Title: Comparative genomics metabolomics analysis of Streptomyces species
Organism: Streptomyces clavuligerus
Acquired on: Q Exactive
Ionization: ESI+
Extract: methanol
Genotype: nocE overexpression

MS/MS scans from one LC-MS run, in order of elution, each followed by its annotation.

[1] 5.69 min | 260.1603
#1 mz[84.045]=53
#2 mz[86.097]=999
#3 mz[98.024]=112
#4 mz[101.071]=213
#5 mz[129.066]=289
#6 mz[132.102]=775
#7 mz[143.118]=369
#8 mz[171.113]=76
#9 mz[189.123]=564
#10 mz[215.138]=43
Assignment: Ion C11H22N3O4+, likely [M+H]+ of C11H21N3O4; structure open. Likely class: Polypeptides. Confidence 0.98.
Peak formulas, by exact mass: 189.123: C8H17N2O3+ (C3H5NO lost) | 171.113: C8H15N2O2+ (C3H7NO2 lost) | 143.118: C7H15N2O+ (C4H7NO3 lost) | 132.102: C6H14NO2+ (C5H8N2O2 lost) | 129.066: C5H9N2O2+ (C6H13NO2 lost) | 101.071: C4H9N2O+ (C7H13NO3 lost) | 98.024: C4H4NO2+ (C7H18N2O2 lost) | 86.097: C5H12N+ (C6H10N2O4 lost) | 84.045: C4H6NO+ (C7H16N2O3 lost)
Ranked candidates for C11H21N3O4 [M+H]+: Ala-Gly-Leu, CC(C)CC(NC(=O)CNC(=O)C(C)N)C(=O)O (0.45) | Ala-Gly-Ile, CCC(C)C(NC(=O)CNC(=O)C(C)N)C(=O)O (0.07) | not listed (0.48)

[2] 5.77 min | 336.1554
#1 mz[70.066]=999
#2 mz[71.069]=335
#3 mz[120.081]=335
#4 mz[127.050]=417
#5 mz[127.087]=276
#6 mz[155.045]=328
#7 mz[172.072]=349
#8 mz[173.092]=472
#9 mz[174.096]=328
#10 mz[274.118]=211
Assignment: Ion C16H22N3O5+, likely [M+H]+ of C16H21N3O5; structure open. Confidence 0.96.
Peak formulas, by exact mass: 274.118: C14H16N3O3+ (C2H6O2 lost) | 173.092: C7H13N2O3+ (C9H9NO2 lost) | 172.072: C6H10N3O3+ (C10H12O2 lost) | 155.045: C6H7N2O3+ (C10H15NO2 lost) | 127.087: C6H11N2O+ | 127.050: C5H7N2O2+ | 120.081: C8H10N+ | 70.066: C4H8N+

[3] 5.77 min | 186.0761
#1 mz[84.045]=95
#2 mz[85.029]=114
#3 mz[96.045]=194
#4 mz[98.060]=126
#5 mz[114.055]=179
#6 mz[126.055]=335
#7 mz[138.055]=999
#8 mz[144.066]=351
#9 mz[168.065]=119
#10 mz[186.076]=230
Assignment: Ion formula C8H12NO4+; adduct and structure open. Likely class: Organooxygen compounds. Confidence 1.00.
Peak formulas, by exact mass: 186.076: precursor | 168.065: C8H10NO3+ (H2O lost) | 144.066: C6H10NO3+ (C2H2O lost) | 138.055: C7H8NO2+ (CH4O2 lost) | 126.055: C6H8NO2+ (C2H4O2 lost) | 114.055: C5H8NO2+ (C3H4O2 lost) | 98.060: C5H8NO+ (C3H4O3 lost) | 96.045: C5H6NO+ (C3H6O3 lost) | 85.029: C4H5O2+ (C4H7NO2 lost) | 84.045: C4H6NO+ (C4H6O3 lost)

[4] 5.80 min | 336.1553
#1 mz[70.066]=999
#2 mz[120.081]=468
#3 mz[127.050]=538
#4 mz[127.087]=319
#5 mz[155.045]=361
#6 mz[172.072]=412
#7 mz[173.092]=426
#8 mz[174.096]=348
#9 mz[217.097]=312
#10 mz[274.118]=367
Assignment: Ion C16H22N3O5+, likely [M+H]+ of C16H21N3O5; structure open. Confidence 0.98.
Peak formulas, by exact mass: 274.118: C14H16N3O3+ (C2H6O2 lost) | 217.097: C12H13N2O2+ (C4H9NO3 lost) | 173.092: C7H13N2O3+ (C9H9NO2 lost) | 172.072: C6H10N3O3+ (C10H12O2 lost) | 155.045: C6H7N2O3+ (C10H15NO2 lost) | 127.087: C6H11N2O+ | 127.050: C5H7N2O2+ | 120.081: C8H10N+ | 70.066: C4H8N+

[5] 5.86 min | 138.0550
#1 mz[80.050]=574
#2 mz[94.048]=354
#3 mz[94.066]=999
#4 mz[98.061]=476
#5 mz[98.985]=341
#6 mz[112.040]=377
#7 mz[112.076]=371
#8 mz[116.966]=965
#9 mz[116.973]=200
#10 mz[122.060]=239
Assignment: Ion formula C7H8NO2+; adduct and structure open. Confidence 0.94.
Peak formulas, by exact mass: 112.040: C5H6NO2+ (C2H2 lost) | 94.066: C6H8N+ (CO2 lost) | 80.050: C5H6N+ (C2H2O2 lost)

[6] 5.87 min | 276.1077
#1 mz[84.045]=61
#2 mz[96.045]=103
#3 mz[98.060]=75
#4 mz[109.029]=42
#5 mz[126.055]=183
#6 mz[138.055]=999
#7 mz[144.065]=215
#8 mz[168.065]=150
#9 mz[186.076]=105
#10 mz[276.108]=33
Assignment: Ion formula C11H18NO7+; adduct and structure open. Likely class: Organooxygen compounds. Confidence 1.00.
Peak formulas, by exact mass: 276.108: precursor | 186.076: C8H12NO4+ (C3H6O3 lost) | 168.065: C8H10NO3+ (C3H8O4 lost) | 144.065: C6H10NO3+ (C5H8O4 lost) | 138.055: C7H8NO2+ (C4H10O5 lost) | 126.055: C6H8NO2+ (C5H10O5 lost) | 109.029: C6H5O2+ (C5H13NO5 lost) | 98.060: C5H8NO+ (C6H10O6 lost) | 96.045: C5H6NO+ (C6H12O6 lost) | 84.045: C4H6NO+ (C7H12O6 lost)

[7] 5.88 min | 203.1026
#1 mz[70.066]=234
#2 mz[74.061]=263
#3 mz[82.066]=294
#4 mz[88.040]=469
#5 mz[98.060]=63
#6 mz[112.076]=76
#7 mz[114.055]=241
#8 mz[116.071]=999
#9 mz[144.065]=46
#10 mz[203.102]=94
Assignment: Ion formula C8H15N2O4+; adduct and structure open. Confidence 0.98.
Peak formulas, by exact mass: 203.102: precursor | 144.065: C6H10NO3+ (C2H5NO lost) | 116.071: C5H10NO2+ (C3H5NO2 lost) | 114.055: C5H8NO2+ (C3H7NO2 lost) | 112.076: C6H10NO+ (C2H5NO3 lost) | 98.060: C5H8NO+ (C3H7NO3 lost) | 88.040: C3H6NO2+ (C5H9NO2 lost) | 82.066: C5H8N+ (C3H7NO4 lost) | 74.061: C3H8NO+ (C5H7NO3 lost) | 70.066: C4H8N+ (C4H7NO4 lost)

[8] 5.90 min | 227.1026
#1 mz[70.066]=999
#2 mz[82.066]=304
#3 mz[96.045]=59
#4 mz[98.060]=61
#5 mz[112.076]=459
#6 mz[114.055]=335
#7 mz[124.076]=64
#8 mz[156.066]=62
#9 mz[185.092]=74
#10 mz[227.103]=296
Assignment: Ion formula C10H15N2O4+; adduct and structure open. Likely class: Carboxylic acids and derivatives. Confidence 0.99.
Peak formulas, by exact mass: 227.103: precursor | 185.092: C8H13N2O3+ (C2H2O lost) | 156.066: C7H10NO3+ (C3H5NO lost) | 124.076: C7H10NO+ (C3H5NO3 lost) | 114.055: C5H8NO2+ (C5H7NO2 lost) | 112.076: C6H10NO+ (C4H5NO3 lost) | 98.060: C5H8NO+ (C5H7NO3 lost) | 96.045: C5H6NO+ (C5H9NO3 lost) | 82.066: C5H8N+ (C5H7NO4 lost) | 70.066: C4H8N+ (C6H7NO4 lost)

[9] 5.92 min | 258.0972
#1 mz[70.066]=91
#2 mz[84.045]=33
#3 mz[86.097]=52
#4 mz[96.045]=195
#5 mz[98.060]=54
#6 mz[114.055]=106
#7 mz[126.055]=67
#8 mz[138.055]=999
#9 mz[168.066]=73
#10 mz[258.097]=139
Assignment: Ion formula C11H16NO6+; adduct and structure open. Confidence 0.98.
Peak formulas, by exact mass: 258.097: precursor | 168.066: C8H10NO3+ (C3H6O3 lost) | 138.055: C7H8NO2+ (C4H8O4 lost) | 126.055: C6H8NO2+ (C5H8O4 lost) | 114.055: C5H8NO2+ (C6H8O4 lost) | 98.060: C5H8NO+ (C6H8O5 lost) | 96.045: C5H6NO+ (C6H10O5 lost) | 86.097: C5H12N+ (C6H4O6 lost) | 70.066: C4H8N+ (C7H8O6 lost)
Ranked candidates for C11H17NO7 [M+H-H2O]+: C=CC(=O)N(C(C)=O)C1C(O)OC(CO)C(O)C1O (0.25) | CC(O)=NC1C2OCC(O2)C(O)C1OC(C)C(=O)O (0.03) | not listed (0.72)

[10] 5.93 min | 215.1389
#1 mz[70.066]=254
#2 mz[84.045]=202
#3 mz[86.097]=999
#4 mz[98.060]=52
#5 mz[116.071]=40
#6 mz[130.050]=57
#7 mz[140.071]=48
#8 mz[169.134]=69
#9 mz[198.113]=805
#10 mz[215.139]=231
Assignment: Ion C10H19N2O3+, likely [M+H]+ of C10H18N2O3; structure open. Confidence 0.97.
Peak formulas, by exact mass: 215.139: precursor | 198.113: C10H16NO3+ (NH3 lost) | 169.134: C9H17N2O+ (CH2O2 lost) | 140.071: C7H10NO2+ (C3H9NO lost) | 130.050: C5H8NO3+ (C5H11N lost) | 98.060: C5H8NO+ (C5H11NO2 lost) | 86.097: C5H12N+ (C5H7NO3 lost) | 84.045: C4H6NO+ (C6H13NO2 lost) | 70.066: C4H8N+ (C6H11NO3 lost)
Ranked candidates for C10H18N2O3 [M+H]+: 2-amino-5-oxo-5-piperidin-1-ylpentanoic acid, NC(CCC(=O)N1CCCCC1)C(=O)O (in silico) (0.13) | not listed (0.87)

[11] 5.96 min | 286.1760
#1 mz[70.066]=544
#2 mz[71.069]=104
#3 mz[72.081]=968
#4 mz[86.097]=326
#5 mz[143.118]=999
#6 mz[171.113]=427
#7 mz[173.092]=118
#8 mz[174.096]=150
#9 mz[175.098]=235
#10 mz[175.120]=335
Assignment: Ion C13H24N3O4+, likely [M+H]+ of C13H23N3O4; structure open. Confidence 0.99.
Peak formulas, by exact mass: 175.098: C8H15O4+ (C5H9N3 lost) | 173.092: C7H13N2O3+ (C6H11NO lost) | 171.113: C8H15N2O2+ (C5H9NO2 lost) | 143.118: C7H15N2O+ (C6H9NO3 lost) | 86.097: C5H12N+ | 72.081: C4H10N+ | 70.066: C4H8N+

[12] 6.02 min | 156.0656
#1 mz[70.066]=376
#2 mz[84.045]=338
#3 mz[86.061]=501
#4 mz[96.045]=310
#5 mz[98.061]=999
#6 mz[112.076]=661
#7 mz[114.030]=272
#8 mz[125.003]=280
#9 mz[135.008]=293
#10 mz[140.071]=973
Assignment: Ion formula C7H10NO3+; adduct and structure open. Confidence 1.00.
Peak formulas, by exact mass: 112.076: C6H10NO+ (CO2 lost) | 98.061: C5H8NO+ (C2H2O2 lost) | 96.045: C5H6NO+ (C2H4O2 lost) | 86.061: C4H8NO+ (C3H2O2 lost) | 84.045: C4H6NO+ (C3H4O2 lost) | 70.066: C4H8N+ (C3H2O3 lost)
